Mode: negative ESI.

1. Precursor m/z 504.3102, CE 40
abundant (>30%): 279.2327 [C18H31O2-]
less abundant (5-30%): 78.9575,224.0690 [C7H15NO5P-],504.3102 [C25H47NO7P- precursor]
low abundance (<5%): 152.9944,168.0422,242.0806
Likely formula C25H48NO7P ([M-H]-, ion C25H47NO7P-). Likely class: Glycerophospholipids. It comes off at 63 s.
Possible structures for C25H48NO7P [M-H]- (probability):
CCCCCC=CCC=CCCCCCCCC(=O)OCC(O)COP(=O)(O)OCCN(C)C (in silico), p=0.13
CCCCCC=CCC=CCCCCCCCC(=O)OC(CO)COP(=O)(O)OCCN(C)C, p=0.13
none of these, p=0.74

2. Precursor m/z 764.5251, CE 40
abundant (>30%): 283.2640 [C18H35O2-],301.2172 [C20H29O2-]
less abundant (5-30%): 78.9575,140.0106,196.0371 [C5H11NO5P-],257.2280 [C19H29-],303.2321 [C20H31O2-],480.3088 [C23H47NO7P-],764.5253 [C43H75NO8P- precursor]
low abundance (<5%): 59.0122
Lipid: PE 18:0_20:5 (C43H76NO8P, [M-H]-). It comes off at 498 s.

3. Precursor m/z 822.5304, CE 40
abundant (>30%): 279.2326 [C18H31O2-],762.5112
less abundant (5-30%): 78.9574,108.9993,230.0823 [C13H12NO3-],275.2022 [C18H27O2-],277.2174 [C18H29O2-],303.8581,486.9044,693.3388
Lipid: PC 36:6 (C44H76NO8P, [M+HCOO]-). It comes off at 261 s.

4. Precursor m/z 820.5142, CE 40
abundant (>30%): 78.9574,255.2331 [C16H31O2-],269.2498,283.2435 [C21H31-],327.2329 [C22H31O2-],820.5154 [C45H75NO10P- precursor]
less abundant (5-30%): 122.9839,152.9951 [C3H6O5P-],405.2434 [C27H33O3-],733.4843
Level 3: PS 17:0_22:6 | C45H76NO10P | [M-H]-. It comes off at 352 s.

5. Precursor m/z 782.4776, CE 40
abundant (>30%): 275.2026,283.2434 [C21H31-],327.2335 [C22H31O2-]
less abundant (5-30%): 55.0603,78.9575,140.0108 [C2H7NO4P-],278.2623,287.3271,377.4582,472.2460 [C23H39NO7P-]
Fragments are those of a phosphatidylethanolamine. Mass fits PE 18:4_22:6, C45H70NO8P, as [M-H]-. It comes off at 247 s.

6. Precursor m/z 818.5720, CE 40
abundant (>30%): 309.2800 [C20H37O2-],329.2491 [C22H33O2-]
less abundant (5-30%): 78.9574,285.2583 [C21H33-],303.2333 [C20H31O2-],367.8560,506.3275,613.5348 [C44H69O-],750.5524,818.5698 [C47H81NO8P- precursor]
Likely formula C47H82NO8P ([M-H]-, ion C47H81NO8P-). Likely class: Glycerophospholipids. It comes off at 692 s.

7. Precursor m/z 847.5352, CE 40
abundant (>30%): 78.9575,269.2488 [C17H33O2-],279.2332 [C18H31O2-],847.5385 [C44H80O13P- precursor]
less abundant (5-30%): 96.9679,152.9946,241.0121 [C6H10O8P-],281.2483 [C18H33O2-],327.2329 [C22H31O2-],405.2394
Lipid: PI 17:0_18:2 (C44H81O13P, [M-H]-). It comes off at 380 s.

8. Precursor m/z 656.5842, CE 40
abundant (>30%): 610.5787 [C38H76NO4-]
less abundant (5-30%): 267.2337 [C17H31O2-],310.3102,311.2952 [C20H39O2-],336.3280,352.3252,354.3391,366.3397
low abundance (<5%): 253.2180 [C16H29O2-],432.9978
Ion formula C39H78NO6-; adduct and structure open. Likely class: Sphingolipids. It comes off at 798 s.

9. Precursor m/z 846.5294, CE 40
abundant (>30%): 281.2485 [C18H33O2-],327.2330 [C22H31O2-],846.5331 [C47H77NO10P- precursor]
less abundant (5-30%): 78.9575,114.8967,122.9844 [C2H4O4P-],237.7510,246.2982,283.2430 [C21H31-],726.9493
Ion formula C47H77NO10P-; adduct and structure open. Likely class: Glycerophospholipids. Another ion of the same compound would help confirm this. It comes off at 346 s.

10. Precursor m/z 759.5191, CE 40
abundant (>30%): 269.2486 [C17H33O2-],279.2328 [C18H31O2-],759.5231 [C41H76O10P- precursor]
less abundant (5-30%): 78.9575,152.9946,177.9195,255.2332 [C16H31O2-],272.8757,293.2478 [C19H33O2-],457.0210
phosphatidylglycerol (or its isomer BMP); PG 35:2; C41H77O10P; [M-H]-. Only the total of carbons and double bonds is known. It comes off at 409 s.

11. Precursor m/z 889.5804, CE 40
abundant (>30%): 78.9575,283.2627,889.5922
less abundant (5-30%): 96.9678,97.9296,152.9945,177.8978,241.0128,307.2633 [C20H35O2-],871.4562
PI 18:0_20:2, C47H87O13P, [M-H]-; phosphatidylinositol by its class-specific fragments. Chain lengths come from the fragments; sn-positions and double-bond positions are open. It comes off at 575 s.

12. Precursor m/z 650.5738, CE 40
abundant (>30%): 604.5681 [C39H74NO3-]
less abundant (5-30%): 115.9193,235.2077,307.3005 [C21H39O-],325.3109 [C21H41O2-],350.3438
low abundance (<5%): 61.9867
Ion formula C40H76NO5-; adduct and structure open. It comes off at 798 s.

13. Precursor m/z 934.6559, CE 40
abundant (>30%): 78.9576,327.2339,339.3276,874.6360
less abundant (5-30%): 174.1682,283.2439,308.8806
phosphatidylcholine; PC 22:0_22:6; C52H92NO8P; [M+HCOO]-. It comes off at 809 s.

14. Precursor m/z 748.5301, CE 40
abundant (>30%): 78.9575,327.2335 [C22H31O2-],748.5297 [C43H75NO7P- precursor]
less abundant (5-30%): 59.0124,140.0106,283.2432 [C21H31-],420.2897,438.2995 [C21H45NO6P-]
low abundance (<5%): 229.1959 [C17H25-],377.2480
Likely formula C43H76NO7P ([M-H]-, ion C43H75NO7P-). Likely class: Glycerophospholipids. It comes off at 500 s.

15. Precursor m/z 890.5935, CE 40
abundant (>30%): 78.9575,98.9478,295.2636 [C19H35O2-],327.2319 [C22H31O2-],830.5707 [C48H81NO8P-]
less abundant (5-30%): 283.2427 [C21H31-],440.2502,457.2392 [C30H33O4-],538.8808,759.4200
PC 19:1_22:6, C49H84NO8P, [M+HCOO]-; phosphatidylcholine by its class-specific fragments. Chain lengths come from the fragments; sn-positions and double-bond positions are open. It comes off at 459 s.

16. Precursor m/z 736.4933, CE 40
abundant (>30%): 277.2176 [C18H29O2-],279.2325 [C18H31O2-]
less abundant (5-30%): 78.9573,140.0105,647.2925,736.4927 [C41H71NO8P- precursor]
low abundance (<5%): 55.0757,189.2418,304.0716,622.0738
Head-group and chain ions give phosphatidylethanolamine: PE 18:2_18:3, C41H72NO8P, [M-H]-. It comes off at 320 s.

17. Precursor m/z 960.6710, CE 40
abundant (>30%): 78.9575,115.9195,158.9745,327.2334 [C22H31O2-],365.3429 [C24H45O2-],900.6485 [C53H91NO8P-]
less abundant (5-30%): 245.1283,283.2436 [C21H31-],591.4233,616.3465
phosphatidylcholine; PC 22:6_24:1; C54H94NO8P; [M+HCOO]-. It comes off at 807 s.

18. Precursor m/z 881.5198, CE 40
abundant (>30%): 78.9575,279.2330 [C18H31O2-],881.5215 [C47H78O13P- precursor]
less abundant (5-30%): 96.9681,115.9195,152.9946,241.0123 [C6H10O8P-],303.2333 [C20H31O2-],556.8526,720.9651
Lipid: PI 18:2_20:4 (C47H79O13P, [M-H]-). It comes off at 270 s.

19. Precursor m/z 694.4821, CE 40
abundant (>30%): 303.2333 [C20H31O2-]
less abundant (5-30%): 78.9575,87.0176,408.2528 [C19H39NO6P-],640.7855,694.4872 [C39H69NO7P- precursor]
Likely formula C39H70NO7P ([M-H]-, ion C39H69NO7P-). Likely class: Glycerophospholipids. It comes off at 383 s.

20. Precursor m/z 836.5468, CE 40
abundant (>30%): 78.9575,283.2672,327.2334 [C22H31O2-],749.5148,776.5613
less abundant (5-30%): 152.9949 [C3H6O5P-],283.2428 [C21H31-],419.2583 [C28H35O3-],437.2664 [C21H42O7P-],466.3305 [C23H49NO6P-]
Likely formula C46H80NO10P ([M-H]-, ion C46H79NO10P-). Likely class: Glycerophospholipids. It comes off at 453 s.

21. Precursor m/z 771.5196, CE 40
abundant (>30%): 152.9947,255.2339,279.2331 [C18H31O2-],281.2484 [C18H33O2-],305.2490 [C20H33O2-],771.5197 [C42H76O10P- precursor]
less abundant (5-30%): 78.9574,171.0053 [C3H8O6P-],381.8996,391.2278 [C26H31O3-]
phosphatidylglycerol (or its isomer BMP); PG 36:3; C42H77O10P; [M-H]-. It comes off at 377 s.

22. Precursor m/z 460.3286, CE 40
abundant (>30%): 59.0123,271.2280 [C16H31O3-]
low abundance (<5%): 194.0986,375.2231,444.4872
Ion formula C24H46NO7-; adduct and structure open. It comes off at 58 s.

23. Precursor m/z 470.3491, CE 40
abundant (>30%): 281.2485 [C18H33O2-]
low abundance (<5%): 60.0346,210.9639,322.3900
Ion formula C26H48NO6-; adduct and structure open. It comes off at 78 s.

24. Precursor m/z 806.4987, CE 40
abundant (>30%): 78.9576,152.9948 [C3H6O5P-],255.2330 [C16H31O2-],391.2277 [C26H31O3-],719.4654 [C41H68O8P-]
less abundant (5-30%): 327.2342,337.2612,394.1970,409.2363 [C19H38O7P-],685.3414
phosphatidylserine; PS 16:0_22:6; C44H74NO10P; [M-H]-. It comes off at 312 s.

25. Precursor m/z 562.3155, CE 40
abundant (>30%): 277.2169 [C18H29O2-],502.2935 [C25H45NO7P-]
less abundant (5-30%): 78.9573,236.8386,350.2094 [C16H33NO5P-],384.0832,407.0136,418.4249,462.0140
Fragments are those of a lysophosphatidylcholine. Mass fits LPC 18:3, C26H48NO7P, as [M+HCOO]-. The chain is known only by its carbons and double bonds. It comes off at 55 s.

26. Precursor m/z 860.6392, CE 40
abundant (>30%): 78.9575,283.2641 [C18H35O2-],309.2801 [C20H37O2-],800.6207
less abundant (5-30%): 168.0422 [C4H11NO4P-],255.2336 [C16H31O2-],337.3122
low abundance (<5%): 80.9619,281.2483,508.3405
Fragments are those of a phosphatidylcholine. Mass fits PC 18:0_20:1, C46H90NO8P, as [M+HCOO]-. It comes off at 811 s.

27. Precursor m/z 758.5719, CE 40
abundant (>30%): 78.9575,269.2492 [C17H33O2-],281.2484 [C18H33O2-],295.2640 [C19H35O2-],309.2803 [C20H37O2-],758.5737 [C42H81NO8P- precursor]
less abundant (5-30%): 255.2342,283.2646 [C18H35O2-],297.2787 [C19H37O2-],578.7852
Ion formula C42H81NO8P-; adduct and structure open. Likely class: Glycerophospholipids. It comes off at 802 s.

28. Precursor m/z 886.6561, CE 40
abundant (>30%): 309.2805 [C20H37O2-],826.6324 [C47H89NO8P-]
less abundant (5-30%): 78.9575,98.9476,281.2488 [C18H33O2-],337.3127,514.0650,539.9010
low abundance (<5%): 386.2550 [C20H36NO6-]
Level 3: PC 20:1_20:1 | C48H92NO8P | [M+HCOO]-. Double-bond positions are not determined. It comes off at 813 s.

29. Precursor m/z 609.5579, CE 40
abundant (>30%): 297.2904 [C18H37N2O-],325.3236,563.5527 [C36H71N2O2-]
less abundant (5-30%): 230.8494,453.3971,567.9181
Ion formula C37H73N2O4-; adduct and structure open. Likely class: Fatty Acyls. It comes off at 798 s.

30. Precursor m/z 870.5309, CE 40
abundant (>30%): 275.2022 [C18H27O2-],327.2329 [C22H31O2-],810.5069 [C47H73NO8P-]
less abundant (5-30%): 63.0020,65.9635,78.9576,283.2429 [C21H31-],500.2770 [C25H43NO7P-],517.2953 [C33H41O5-]
phosphatidylcholine; PC 18:4_22:6; C48H76NO8P; [M+HCOO]-. It comes off at 235 s.

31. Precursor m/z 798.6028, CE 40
abundant (>30%): 78.9575,309.2800 [C20H37O2-]
less abundant (5-30%): 140.0108 [C2H7NO4P-],281.2482 [C18H33O2-],337.3120
low abundance (<5%): 168.0423 [C4H11NO4P-],482.1794,506.3242,512.0032
Fragments are those of a phosphatidylethanolamine. Mass fits PE 20:1_20:1, C45H86NO8P, as [M-H]-. Double-bond positions are not determined. It comes off at 822 s.

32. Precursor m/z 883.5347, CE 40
abundant (>30%): 78.9574,283.2651,883.5342 [C47H80O13P- precursor]
less abundant (5-30%): 96.9682,152.9949 [C3H6O5P-],241.0121 [C6H10O8P-],301.2170 [C20H29O2-],419.2577,581.3097 [C27H50O11P-]
low abundance (<5%): 259.0235
Head-group and chain ions give phosphatidylinositol: PI 18:0_20:5, C47H81O13P, [M-H]-. It comes off at 349 s.

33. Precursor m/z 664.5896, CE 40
abundant (>30%): 618.5839 [C40H76NO3-]
less abundant (5-30%): 237.2219 [C16H29O-],319.3010 [C22H39O-],362.3448,364.3597,378.3399,459.5373
low abundance (<5%): 64.0401,64.9646,518.8408
Ion formula C41H78NO5-; adduct and structure open. Likely class: Sphingolipids. It comes off at 819 s.

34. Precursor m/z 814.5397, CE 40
abundant (>30%): 279.2327 [C18H31O2-],283.2430 [C21H31-],327.2334 [C22H31O2-]
less abundant (5-30%): 59.0124,78.9575,168.0420 [C4H11NO4P-],504.3102,814.5403 [C47H77NO8P- precursor]
low abundance (<5%): 224.0688 [C7H15NO5P-],229.1962 [C17H25-]
Ion formula C47H77NO8P-; adduct and structure open. Likely class: Glycerophospholipids. It comes off at 320 s.

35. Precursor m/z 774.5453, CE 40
abundant (>30%): 78.9575,283.2440,327.2333 [C22H31O2-]
less abundant (5-30%): 140.0104,553.8156
Likely formula C45H78NO7P ([M-H]-, ion C45H77NO7P-). Likely class: Glycerophospholipids. It comes off at 791 s.

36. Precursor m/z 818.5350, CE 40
abundant (>30%): 78.9575,267.2686 [C18H35O-],403.2639 [C28H35O2-],731.5069
less abundant (5-30%): 152.9945,421.2733,539.1101,599.5585,639.7435,641.8172
Ion formula C46H77NO9P-; adduct and structure open. Likely class: Glycerophospholipids. It comes off at 459 s.

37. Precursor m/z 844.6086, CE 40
abundant (>30%): 78.9575,152.9947 [C3H6O5P-],281.2493 [C18H33O2-],339.3272 [C22H43O2-],475.3191 [C25H48O6P-],757.5775
less abundant (5-30%): 69.8855,257.7763,279.2329 [C18H31O2-],784.6352
Fragments are those of a phosphatidylserine. Mass fits PS 18:1_22:0, C46H88NO10P, as [M-H]-. It comes off at 819 s.

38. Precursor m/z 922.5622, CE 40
abundant (>30%): 327.2334 [C22H31O2-],862.5453
less abundant (5-30%): 78.9575,168.0421 [C4H11NO4P-],283.2430 [C21H31-],552.3093 [C29H47NO7P-]
low abundance (<5%): 218.0852,224.0698 [C7H15NO5P-],647.5969,705.1582
Lipid PC 44:12 (C52H80NO8P, [M+HCOO]-); chains and positions are not fixed. It comes off at 282 s.

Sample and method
Organism or sample type: Mus musculus
Mass spectrometer: Thermo Q Exactive Plus Orbitrap
Study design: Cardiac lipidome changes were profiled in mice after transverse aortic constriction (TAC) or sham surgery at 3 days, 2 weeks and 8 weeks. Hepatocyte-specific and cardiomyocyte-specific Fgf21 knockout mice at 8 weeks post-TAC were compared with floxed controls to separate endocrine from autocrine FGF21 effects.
Genotype: Fgf21 floxed control (wild type)
Time: 2 weeks post-surgery
Method: negative ion mode, reversed phase C18
Treatment: sham surgery (control)
Material: heart
Study: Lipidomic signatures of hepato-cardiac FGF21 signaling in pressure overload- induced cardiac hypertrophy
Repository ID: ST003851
